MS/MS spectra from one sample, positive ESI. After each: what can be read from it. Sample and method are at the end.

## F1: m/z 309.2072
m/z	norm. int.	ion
81.0702	0.34	C6H9+
85.0650	0.31	C5H9O+
93.0700	0.45	C7H9+
95.0494	0.29	C6H7O+
95.0857	0.39	C7H11+
97.0649	0.33	C6H9O+
99.0442	0.86	C5H7O2+
99.0806	0.32	C6H11O+
105.0700	0.29	C8H9+
107.0857	0.66	C8H11+
109.0650	0.67	C7H9O+
111.0807	0.43	C7H11O+
119.0856	0.40	C9H11+
121.0648	0.33	C8H9O+
121.1013	0.46	C9H13+
123.0806	0.60	C8H11O+
125.0962	0.48	C8H13O+
127.0754	0.55	C7H11O2+
127.1118	0.40	C8H15O+
133.1013	0.33	C10H13+
135.0807	0.37	C9H11O+
137.0963	0.29	C9H13O+
139.0755	1.00	C8H11O2+
145.1013	0.41	C11H13+
149.0964	0.39	C10H13O+
151.1120	0.26	C10H15O+
163.1119	0.50	C11H15O+
165.0913	0.33	C10H13O2+
187.1120	0.26
193.1225	0.25	C12H17O2+
205.1227	0.52	C13H17O2+
273.1489	0.29
273.1852	0.31	C18H25O2+ (2 H2O lost)
291.1592	0.29
291.1960	0.66	C18H27O3+ (H2O lost)
309.2055	0.48	C18H29O4+ (precursor)
Annotation?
Ion formula C18H29O4+; adduct and structure open. Observed at 204 s.

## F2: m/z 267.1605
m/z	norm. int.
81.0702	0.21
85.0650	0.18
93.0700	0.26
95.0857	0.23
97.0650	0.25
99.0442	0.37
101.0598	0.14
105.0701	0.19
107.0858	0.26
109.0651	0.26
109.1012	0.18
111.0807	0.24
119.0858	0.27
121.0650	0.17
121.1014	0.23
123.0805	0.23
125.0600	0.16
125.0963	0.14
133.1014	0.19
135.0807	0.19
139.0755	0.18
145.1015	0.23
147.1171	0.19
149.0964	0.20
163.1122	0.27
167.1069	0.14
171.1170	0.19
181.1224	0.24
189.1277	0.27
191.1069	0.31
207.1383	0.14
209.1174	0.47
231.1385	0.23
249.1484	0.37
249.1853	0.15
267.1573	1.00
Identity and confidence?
Not annotated. Observed at 215 s.

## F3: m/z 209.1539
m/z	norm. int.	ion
81.0702	0.26	C6H9+
85.0650	0.21	C5H9O+
91.0544	0.21	C7H7+
93.0700	0.49	C7H9+
95.0492	0.18	C6H7O+
95.0856	0.24	C7H11+
99.0442	0.58	C5H7O2+
99.0806	0.25	C6H11O+
105.0701	0.41	C8H9+
106.0415	0.22	C7H6O+•
107.0857	0.50	C8H11+
109.0650	0.62	C7H9O+
109.1014	0.31	C8H13+
111.0806	0.24	C7H11O+ (C6H10O lost)
119.0857	0.34	C9H11+ (C4H10O2 lost)
121.0650	0.44	C8H9O+ (C5H12O lost)
121.1013	0.42	C9H13+ (C4H8O2 lost)
123.0806	0.55	C8H11O+ (C5H10O lost)
125.0599	0.19	C7H9O2+ (C6H12 lost)
131.0858	0.30	C10H11+ (C3H10O2 lost)
133.1014	0.67	C10H13+ (C3H8O2 lost)
135.0806	0.25	C9H11O+ (C4H10O lost)
135.1169	0.29	C10H15+ (C3H6O2 lost)
145.1014	0.56	C11H13+ (C2H8O2 lost)
147.1171	0.22	C11H15+ (C2H6O2 lost)
149.0600	0.53
149.0964	0.32	C10H13O+ (C3H8O lost)
149.1328	0.27	C11H17+ (C2H4O2 lost)
151.1120	1.00	C10H15O+ (C3H6O lost)
153.0913	0.32	C9H13O2+ (C4H8 lost)
163.1120	0.46	C11H15O+ (C2H6O lost)
173.1327	0.36	C13H17+ (2 H2O lost)
177.0550	0.33
191.1070	0.52
191.1432	0.50	C13H19O+ (H2O lost)
209.1528	0.65	C13H21O2+ (precursor)
Identity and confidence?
Likely formula C13H20O2 ([M+H]+, ion C13H21O2+). Observed at 203 s.

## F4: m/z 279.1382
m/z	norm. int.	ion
81.0716	0.07
93.0714	0.05
95.0871	0.06
103.0558	0.07
105.0715	0.06
107.0508	0.20
107.0871	0.05
109.0664	0.06
111.0820	0.05
117.0700	0.10	C9H9+
119.0858	0.06	C9H11+
123.0441	0.06	C7H7O2+
123.0805	0.06	C8H11O+
125.0963	0.05	C8H13O+
129.0700	0.06	C10H9+
131.0493	0.37	C9H7O+
132.0571	0.27	C9H8O+•
133.0650	0.08	C9H9O+
133.1013	0.06	C10H13+
135.0806	0.10	C9H11O+
143.0856	0.06	C11H11+
145.1015	0.05	C11H13+
147.0807	0.05	C10H11O+
157.1013	0.06	C12H13+
175.1116	0.05	C12H15O+
185.0966	0.05	C13H13O+ (C6H6O lost)
199.0756	0.20	C13H11O2+ (C6H8 lost)
211.0757	0.43	C14H11O2+ (C5H8 lost)
219.0817	0.05	C16H11O+ (C3H8O lost)
223.0759	0.20	C15H11O2+ (C4H8 lost)
225.0914	0.36	C15H13O2+ (C4H6 lost)
237.0915	0.58	C16H13O2+ (C3H6 lost)
251.1072	0.10	C17H15O2+ (C2H4 lost)
261.1272	0.09	C19H17O+ (H2O lost)
261.1850	0.06
279.1375	1.00	C19H19O2+ (precursor)
Best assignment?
Ion formula C19H19O2+; adduct and structure open. Observed at 200 s.

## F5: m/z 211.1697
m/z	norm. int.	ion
79.0545	0.12	C6H7+
81.0702	0.18	C6H9+
83.0494	0.05	C5H7O+
87.0806	0.04	C5H11O+
91.0543	0.07	C7H7+
93.0701	0.18	C7H9+
95.0493	0.08	C6H7O+
95.0857	0.20	C7H11+
97.0649	0.05	C6H9O+
99.0442	0.28	C5H7O2+
99.0806	0.05	C6H11O+
105.0701	0.45	C8H9+
107.0857	1.00	C8H11+
109.0650	0.23	C7H9O+
109.1014	0.14	C8H13+
111.0804	0.07	C7H11O+
119.0857	0.25
121.1012	0.06	C9H13+ (C4H10O2 lost)
123.0806	0.12	C8H11O+ (C5H12O lost)
123.1171	0.08	C9H15+ (C4H8O2 lost)
125.0963	0.16	C8H13O+ (C5H10O lost)
127.0755	0.05	C7H11O2+ (C6H12 lost)
133.1014	0.32	C10H13+ (C3H10O2 lost)
135.0807	0.13
135.1170	0.34	C10H15+ (C3H8O2 lost)
137.0964	0.10	C9H13O+ (C4H10O lost)
141.0913	0.05	C8H13O2+ (C5H10 lost)
147.1171	0.07	C11H15+ (C2H8O2 lost)
151.1121	0.14	C10H15O+ (C3H8O lost)
153.0912	0.53	C9H13O2+ (C4H10 lost)
153.1274	0.07	C10H17O+ (C3H6O lost)
175.1126	0.08
175.1484	0.43	C13H19+ (2 H2O lost)
193.1224	0.14
193.1589	0.24	C13H21O+ (H2O lost)
211.1703	0.05	C13H23O2+ (precursor)
Best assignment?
Likely formula C13H22O2 ([M+H]+, ion C13H23O2+). Observed at 202 s.
Candidates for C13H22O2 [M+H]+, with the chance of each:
- CC(=O)CCC=C(C)CCC(=O)C(C)C (in silico), p=0.09
- C=C1CCC(O)C(C)(C)C1CCC(C)=O, p=0.07
- 4-(4-hydroxy-2,6,6-trimethylcyclohexen-1-yl)butan-2-one, CC(=O)CCC1=C(C)CC(O)CC1(C)C, p=0.04
- not listed, p=0.80

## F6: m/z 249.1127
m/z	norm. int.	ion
91.0543	0.03	C7H7+
105.0700	0.03	C8H9+
128.0621	0.05	C10H8+•
129.0699	0.13	C10H9+
131.0856	0.21	C10H11+
133.0649	0.03	C9H9O+
133.1012	0.03	C10H13+
141.0699	0.05	C11H9+
143.0856	0.05	C11H11+
144.0571	0.05	C10H8O+•
145.0649	0.05	C10H9O+
146.0727	0.02
153.0699	0.03	C12H9+ (C2H8O4 lost)
157.0650	0.09	C11H9O+ (C3H8O3 lost)
159.0806	0.40	C11H11O+ (C3H6O3 lost)
161.0962	0.12	C11H13O+ (C3H4O3 lost)
163.1119	0.08	C11H15O+ (C3H2O3 lost)
169.0764	0.02
170.0727	0.06	C12H10O+•
171.0805	0.09	C12H11O+ (C2H6O3 lost)
172.0519	0.03
173.0598	0.04	C11H9O2+ (C3H8O2 lost)
174.0677	0.02
175.0755	0.03	C11H11O2+ (C3H6O2 lost)
187.0755	0.27	C12H11O2+ (C2H6O2 lost)
189.0911	0.15	C12H13O2+ (C2H4O2 lost)
198.0676	0.03
199.0753	0.05	C13H11O2+ (CH6O2 lost)
203.0704	0.04	C12H11O3+ (C2H6O lost)
204.0783	0.18	C12H12O3+•
205.0861	0.02	C12H13O3+ (C2H4O lost)
216.0783	0.06	C13H12O3+•
219.1018	0.03	C13H15O3+ (CH2O lost)
221.1173	0.05	C13H17O3+ (CO lost)
231.1019	0.11	C14H15O3+ (H2O lost)
249.1124	1.00	C14H17O4+ (precursor)
Annotation?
Ion formula C14H17O4+; adduct and structure open. Observed at 197 s.

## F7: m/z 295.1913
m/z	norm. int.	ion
81.0702	0.36	C6H9+
83.0494	0.40	C5H7O+
93.0701	0.59	C7H9+
95.0857	0.49	C7H11+
97.0650	0.31	C6H9O+
99.0442	0.51	C5H7O2+
99.0804	0.29	C6H11O+
107.0857	0.50	C8H11+
109.0650	0.40	C7H9O+
109.1013	0.43	C8H13+
111.0806	0.51	C7H11O+
119.0857	0.35	C9H11+
121.0399	0.66
121.1013	0.39	C9H13+
123.0805	0.35	C8H11O+
125.0599	0.59	C7H9O2+
125.0963	0.70	C8H13O+
127.0755	0.51	C7H11O2+
127.1118	0.28	C8H15O+
133.1014	0.38	C10H13+
135.0805	0.32	C9H11O+
139.0504	0.68
139.0753	0.29	C8H11O2+
139.1120	0.34	C9H15O+
145.1014	0.34	C11H13+
149.0964	0.58	C10H13O+
151.1121	0.49	C10H15O+
153.0912	0.71	C9H13O2+
167.1069	0.87	C10H15O2+
195.1019	0.54	C11H15O3+
209.1174	0.79	C12H17O3+ (C5H10O lost)
237.0917	0.53
259.1700	0.33	C17H23O2+ (2 H2O lost)
277.1541	0.71
277.1810	0.62	C17H25O3+ (H2O lost)
295.1902	1.00	C17H27O4+ (precursor)
Which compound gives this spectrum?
Ion formula C17H27O4+; adduct and structure open. Observed at 211 s.

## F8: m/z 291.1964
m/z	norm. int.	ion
81.0702	0.17	C6H9+
93.0701	0.20	C7H9+
95.0493	0.12	C6H7O+
95.0856	0.20	C7H11+
99.0443	0.28	C5H7O2+
105.0701	0.19	C8H9+
107.0857	0.27	C8H11+
109.0650	0.30	C7H9O+
109.1014	0.17	C8H13+
111.0806	0.16	C7H11O+
119.0857	0.25	C9H11+
121.0650	0.13	C8H9O+
121.1013	0.16	C9H13+
123.0806	0.32	C8H11O+
125.0962	0.19	C8H13O+
131.0857	0.15	C10H11+
133.1012	0.17	C10H13+
135.0806	0.25	C9H11O+
137.0962	0.13	C9H13O+
145.1014	0.32	C11H13+
147.0807	0.15	C10H11O+
147.1170	0.13	C11H15+
149.0963	0.26	C10H13O+
157.1014	0.15	C12H13+
159.1171	0.17	C12H15+
161.0964	0.13	C11H13O+
163.1120	1.00	C11H15O+
171.1170	0.15	C13H15+
175.1122	0.13	C12H15O+
187.1120	0.19	C13H15O+
189.1276	0.19	C13H17O+
205.1227	0.54	C13H17O2+ (C5H10O lost)
215.1435	0.12	C15H19O+ (C3H8O2 lost)
255.1746	0.14	C18H23O+ (2 H2O lost)
273.1853	0.39	C18H25O2+ (H2O lost)
291.1959	0.91	C18H27O3+ (precursor)
Identity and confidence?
Ion formula C18H27O3+; adduct and structure open. Observed at 199 s.

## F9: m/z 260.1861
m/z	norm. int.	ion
79.1127	0.06
81.0699	0.06	C6H9+
84.0812	0.07	C5H10N+
86.0605	0.30	C4H8NO+
87.0443	1.00	C4H7O2+
95.0856	0.12	C7H11+
98.0606	0.09	C5H8NO+
109.1014	0.06	C8H13+
111.0805	0.06	C7H11O+
131.0711	0.09	C6H11O3+
137.0959	0.06	C9H13O+
139.1119	0.06	C9H15O+
198.1492	0.75	C11H20NO2+ (C2H6O2 lost)
207.1379	0.31	C13H19O2+ (2 H2O + NH3 lost)
214.1237	0.07
214.1436	0.08	C11H20NO3+ (C2H6O lost)
214.1673	0.06
225.1486	0.12	C13H21O3+ (H2O + NH3 lost)
242.1754	0.16	C13H24NO3+ (H2O lost)
242.2129	0.34
Annotation?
Ion formula C13H26NO4+; adduct and structure open. Observed at 185 s.

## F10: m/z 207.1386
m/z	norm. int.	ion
81.0702	0.02	C6H9+
91.0544	0.02	C7H7+
93.0701	0.03	C7H9+
95.0493	0.03	C6H7O+
95.0857	0.02	C7H11+
99.0442	0.02	C5H7O2+
105.0701	0.04	C8H9+
107.0857	0.05	C8H11+
109.0650	0.04	C7H9O+ (C6H10O lost)
119.0494	0.01	C8H7O+ (C5H12O lost)
119.0858	0.05	C9H11+ (C4H8O2 lost)
121.0650	0.06	C8H9O+ (C5H10O lost)
121.1014	0.03	C9H13+ (C4H6O2 lost)
123.0806	0.03	C8H11O+ (C5H8O lost)
131.0859	0.02	C10H11+ (C3H8O2 lost)
133.1014	0.02	C10H13+ (C3H6O2 lost)
135.0807	0.04	C9H11O+ (C4H8O lost)
137.0963	0.04	C9H13O+ (C4H6O lost)
145.1014	0.02	C11H13+ (C2H6O2 lost)
147.0443	0.02
147.0807	0.03	C10H11O+ (C3H8O lost)
147.1171	0.06	C11H15+ (C2H4O2 lost)
149.0964	0.24	C10H13O+ (C3H6O lost)
150.1041	0.02
151.0756	0.02	C9H11O2+ (C4H8 lost)
161.0600	0.01
161.0964	0.03	C11H13O+ (C2H6O lost)
161.1329	0.02	C12H17+ (CH2O2 lost)
165.0911	0.01	C10H13O2+ (C3H6 lost)
165.1277	0.06	C11H17O+ (C2H2O lost)
171.1169	0.02	C13H15+ (2 H2O lost)
179.0704	0.02
189.0918	0.01
189.1277	0.13	C13H17O+ (H2O lost)
192.1146	0.01
207.1383	1.00	C13H19O2+ (precursor)
Which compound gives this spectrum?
Ion formula C13H19O2+; adduct and structure open. Possibly an in-source product of F9. Observed at 188 s.

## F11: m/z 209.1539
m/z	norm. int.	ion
81.0338	0.09	C5H5O+
81.0701	0.18	C6H9+
83.0493	0.10	C5H7O+
91.0543	0.10	C7H7+
93.0700	0.30	C7H9+
95.0492	0.15	C6H7O+
95.0856	0.19	C7H11+
99.0442	0.47	C5H7O2+
99.0805	0.20	C6H11O+
105.0700	0.15	C8H9+
106.0414	0.10
107.0856	0.31	C8H11+
109.0649	0.29	C7H9O+
109.1013	0.19	C8H13+
111.0805	0.14	C7H11O+ (C6H10O lost)
119.0857	0.15	C9H11+ (C4H10O2 lost)
121.0649	0.17	C8H9O+ (C5H12O lost)
121.1013	0.27	C9H13+ (C4H8O2 lost)
123.0806	0.34	C8H11O+ (C5H10O lost)
123.1169	0.11	C9H15+ (C4H6O2 lost)
125.0598	0.10	C7H9O2+ (C6H12 lost)
131.0857	0.13	C10H11+ (C3H10O2 lost)
133.1013	0.36	C10H13+ (C3H8O2 lost)
135.0806	0.13	C9H11O+ (C4H10O lost)
135.1168	0.12	C10H15+ (C3H6O2 lost)
145.1013	0.11	C11H13+ (C2H8O2 lost)
149.0599	0.21
149.0963	0.26	C10H13O+ (C3H8O lost)
149.1327	0.22	C11H17+ (C2H4O2 lost)
151.1119	0.54	C10H15O+ (C3H6O lost)
153.0912	0.23	C9H13O2+ (C4H8 lost)
165.1276	1.00	C11H17O+ (C2H4O lost)
173.1327	0.22	C13H17+ (2 H2O lost)
177.0547	0.13
191.1432	0.18	C13H19O+ (H2O lost)
209.1537	0.69	C13H21O2+ (precursor)
Identity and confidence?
Ion formula C13H21O2+; adduct and structure open. Observed at 209 s.

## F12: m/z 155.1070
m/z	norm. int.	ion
81.0337	0.07	C5H5O+ (C4H10O lost)
81.0702	0.10	C6H9+ (C3H6O2 lost)
85.0286	0.28	C4H5O2+ (C5H10 lost)
85.0651	0.05	C5H9O+ (C4H6O lost)
90.9478	0.05
91.0543	0.11	C7H7+ (C2H8O2 lost)
93.0701	0.21	C7H9+ (C2H6O2 lost)
95.0493	0.16	C6H7O+ (C3H8O lost)
95.0857	1.00	C7H11+ (C2H4O2 lost)
97.0650	0.20	C6H9O+ (C3H6O lost)
99.0442	0.19	C5H7O2+ (C4H8 lost)
99.0806	0.16	C6H11O+ (C3H4O lost)
109.0650	0.07	C7H9O+ (C2H6O lost)
109.1014	0.54	C8H13+ (CH2O2 lost)
111.0805	0.06	C7H11O+ (C2H4O lost)
113.0598	0.07	C6H9O2+ (C3H6 lost)
113.9638	0.24
119.0858	0.12	C9H11+ (2 H2O lost)
127.1119	0.11	C8H15O+ (CO lost)
131.9744	0.09
137.0963	0.19	C9H13O+ (H2O lost)
155.1069	0.33	C9H15O2+ (precursor)
What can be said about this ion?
Ion formula C9H15O2+; adduct and structure open. Observed at 214 s.

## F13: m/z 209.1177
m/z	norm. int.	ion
81.0702	0.14	C6H9+
85.0287	0.15	C4H5O2+
85.0650	0.11	C5H9O+
91.0544	0.21	C7H7+
93.0337	0.11	C6H5O+
93.0701	0.31	C7H9+
95.0493	0.13	C6H7O+
95.0856	0.15	C7H11+
99.0442	0.49	C5H7O2+
105.0701	0.18	C8H9+
106.0415	0.25	C7H6O+•
107.0857	0.42	C8H11+
109.0650	0.43	C7H9O+
119.0857	0.15	C9H11+ (C3H6O3 lost)
121.0650	0.43	C8H9O+ (C4H8O2 lost)
121.1013	0.23	C9H13+ (C3H4O3 lost)
123.0806	0.32	C8H11O+ (C4H6O2 lost)
125.0599	0.19	C7H9O2+ (C5H8O lost)
131.0857	0.30	C10H11+ (C2H6O3 lost)
133.1013	0.24	C10H13+ (C2H4O3 lost)
135.0805	0.21	C9H11O+ (C3H6O2 lost)
135.1170	0.13	C10H15+ (C2H2O3 lost)
145.1014	0.40	C11H13+ (CH2O2 + H2O lost)
149.0600	0.56	C9H9O2+ (C3H8O lost)
149.0964	0.61	C10H13O+ (C2H4O2 lost)
151.0756	1.00	C9H11O2+ (C3H6O lost)
151.1119	0.36	C10H15O+ (C2H2O2 lost)
163.1121	0.34	C11H15O+ (CH2O2 lost)
167.1070	0.23	C10H15O2+ (C2H2O lost)
173.0964	0.14	C12H13O+ (2 H2O lost)
173.1328	0.15
177.0549	0.35
181.0865	0.12	C10H13O3+ (C2H4 lost)
191.1069	0.43	C12H15O2+ (H2O lost)
191.1431	0.20
209.1174	0.44	C12H17O3+ (precursor)
What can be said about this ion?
Ion formula C12H17O3+; adduct and structure open. Observed at 194 s.

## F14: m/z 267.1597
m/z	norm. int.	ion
81.0702	0.08	C6H9+
85.0651	0.09	C5H9O+
93.0701	0.11	C7H9+
95.0493	0.10	C6H7O+
95.0857	0.11	C7H11+
97.0650	0.13	C6H9O+
99.0442	0.33	C5H7O2+
101.0599	0.14	C5H9O2+
105.0700	0.08	C8H9+
107.0857	0.13	C8H11+
109.0650	0.12	C7H9O+
111.0807	0.17	C7H11O+
119.0857	0.10	C9H11+
121.1013	0.12	C9H13+
123.0806	0.30	C8H11O+
125.0599	0.21	C7H9O2+
125.0963	0.36	C8H13O+
135.0806	0.11	C9H11O+
139.0755	0.11	C8H11O2+
141.0912	0.15	C8H13O2+
145.1014	0.13	C11H13+
149.0964	0.26	C10H13O+
163.1120	0.16	C11H15O+
165.0913	0.08	C10H13O2+
167.1069	0.22	C10H15O2+
171.1171	0.13	C13H15+ (C2H8O4 lost)
173.0964	0.12	C12H13O+ (C3H10O3 lost)
181.1224	0.12	C11H17O2+ (C4H6O2 lost)
189.1277	0.32	C13H17O+ (C2H6O3 lost)
191.1069	0.36	C12H15O2+ (C3H8O2 lost)
207.1383	0.26	C13H19O2+ (C2H4O2 lost)
209.1176	1.00	C12H17O3+ (C3H6O lost)
213.1279	0.09	C15H17O+ (3 H2O lost)
231.1385	0.25	C15H19O2+ (2 H2O lost)
249.1489	0.63	C15H21O3+ (H2O lost)
267.1592	0.28	C15H23O4+ (precursor)
Identity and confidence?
Ion formula C15H23O4+; adduct and structure open. Observed at 191 s.

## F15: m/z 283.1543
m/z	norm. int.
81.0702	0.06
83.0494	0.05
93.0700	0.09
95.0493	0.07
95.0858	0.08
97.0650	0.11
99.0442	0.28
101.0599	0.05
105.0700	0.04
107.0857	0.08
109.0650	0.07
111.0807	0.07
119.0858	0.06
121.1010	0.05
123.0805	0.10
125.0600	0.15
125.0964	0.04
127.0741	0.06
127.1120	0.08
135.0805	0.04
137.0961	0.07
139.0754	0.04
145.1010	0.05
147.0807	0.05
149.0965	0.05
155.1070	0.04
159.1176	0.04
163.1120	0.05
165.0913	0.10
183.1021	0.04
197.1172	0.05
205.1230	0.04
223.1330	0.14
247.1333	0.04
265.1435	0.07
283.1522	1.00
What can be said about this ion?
Not annotated. Observed at 190 s.

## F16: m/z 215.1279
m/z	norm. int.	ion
79.0546	0.09	C6H7+
81.0701	0.14	C6H9+
83.0859	0.05	C6H11+
91.0543	0.06	C7H7+
95.0857	0.29	C7H11+
97.1013	0.05	C7H13+
101.0235	0.22	C4H5O3+
105.0700	0.33	C8H9+
107.0856	0.07	C8H11+
119.0859	0.06	C9H11+ (C2H8O4 lost)
123.0806	1.00	C8H11O+ (C3H8O3 lost)
129.0704	0.05	C10H9+ (CH10O4 lost)
131.0858	0.16	C10H11+ (CH8O4 lost)
133.0650	0.09	C9H9O+ (C2H10O3 lost)
133.1012	0.05	C10H13+ (CH6O4 lost)
142.0781	0.08
143.0855	0.06	C11H11+ (H8O4 lost)
144.0571	0.07
145.1015	0.26
151.0756	0.69	C9H11O2+ (C2H8O2 lost)
155.0856	0.12
157.1014	0.44
159.0811	0.11
159.1172	0.26
163.0184	0.05
169.0863	0.07	C9H13O3+ (C2H6O lost)
169.1016	0.11
171.1175	0.10
173.0970	0.16
173.1328	0.22
182.1100	0.08
187.0752	0.08
187.1123	0.07
187.1478	0.07
197.1327	0.27
215.1274	0.13	C11H19O4+ (precursor)
Identity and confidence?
Likely formula C11H18O4 ([M+H]+, ion C11H19O4+). Observed at 212 s.

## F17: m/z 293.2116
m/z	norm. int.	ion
81.0702	0.33	C6H9+
93.0701	0.35	C7H9+
95.0493	0.18	C6H7O+
95.0857	0.38	C7H11+
99.0442	1.00	C5H7O2+
99.0805	0.17	C6H11O+
105.0700	0.32	C8H9+
107.0857	0.52	C8H11+
109.0649	0.37	C7H9O+
109.1013	0.46	C8H13+
111.0806	0.19	C7H11O+
119.0857	0.41	C9H11+
121.1014	0.23	C9H13+
123.0806	0.84	C8H11O+
125.0963	0.65	C8H13O+
127.0756	0.17	C7H11O2+
127.1118	0.34	C8H15O+
131.0857	0.18	C10H11+
133.1013	0.36	C10H13+
135.0806	0.34	C9H11O+
135.1169	0.21	C10H15+
137.0963	0.28	C9H13O+
145.1013	0.26	C11H13+
147.1170	0.42	C11H15+
149.0963	0.39	C10H13O+
153.0911	0.29	C9H13O2+
155.1069	0.19	C9H15O2+
159.1171	0.28	C12H15+
161.0964	0.17	C11H13O+
163.1120	0.23	C11H15O+
165.1277	0.29	C11H17O+
171.1170	0.27
189.1275	0.22	C13H17O+
257.1903	0.22	C18H25O+ (2 H2O lost)
275.2009	0.36	C18H27O2+ (H2O lost)
293.2114	0.29	C18H29O3+ (precursor)
Annotation?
Ion formula C18H29O3+; adduct and structure open. Observed at 205 s.

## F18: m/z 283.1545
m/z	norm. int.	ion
79.0546	0.15	C6H7+
81.0702	0.19	C6H9+
83.0858	0.07	C6H11+
91.0543	0.05	C7H7+
93.0700	0.30	C7H9+
95.0493	0.08	C6H7O+
95.0857	0.35	C7H11+
97.0650	0.06	C6H9O+
99.0442	0.13	C5H7O2+
105.0701	0.09	C8H9+
107.0493	0.13	C7H7O+
107.0857	0.30	C8H11+
109.0651	0.06	C7H9O+
109.1013	0.08	C8H13+
111.0807	0.04	C7H11O+
117.0701	0.08	C9H9+
119.0857	0.15	C9H11+
121.0650	0.07	C8H9O+
121.1014	0.18	C9H13+
123.0804	0.05	C8H11O+
125.0601	0.05	C7H9O2+
133.1014	0.08	C10H13+
135.0807	0.05	C9H11O+
135.1170	0.69	C10H15+
139.0755	0.04	C8H11O2+
145.1014	0.43	C11H13+
159.1171	0.07	C12H15+
163.1120	1.00	C11H15O+
173.1328	0.04	C13H17+
181.1226	0.17	C11H17O2+
209.1178	0.05	C12H17O3+ (C3H6O2 lost)
227.1282	0.85	C12H19O4+ (C3H4O lost)
265.1436	0.06	C15H21O4+ (H2O lost)
283.1537	0.27	C15H23O5+ (precursor)
Identity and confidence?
Ion formula C15H23O5+; adduct and structure open. Observed at 209 s.

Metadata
Species named by the depositors: Homo sapiens
Mass spectrometer: Q Exactive
Material: surface swab
Setting: house
Extract: ethanol
Data set: Homechem LCMS data
Accession: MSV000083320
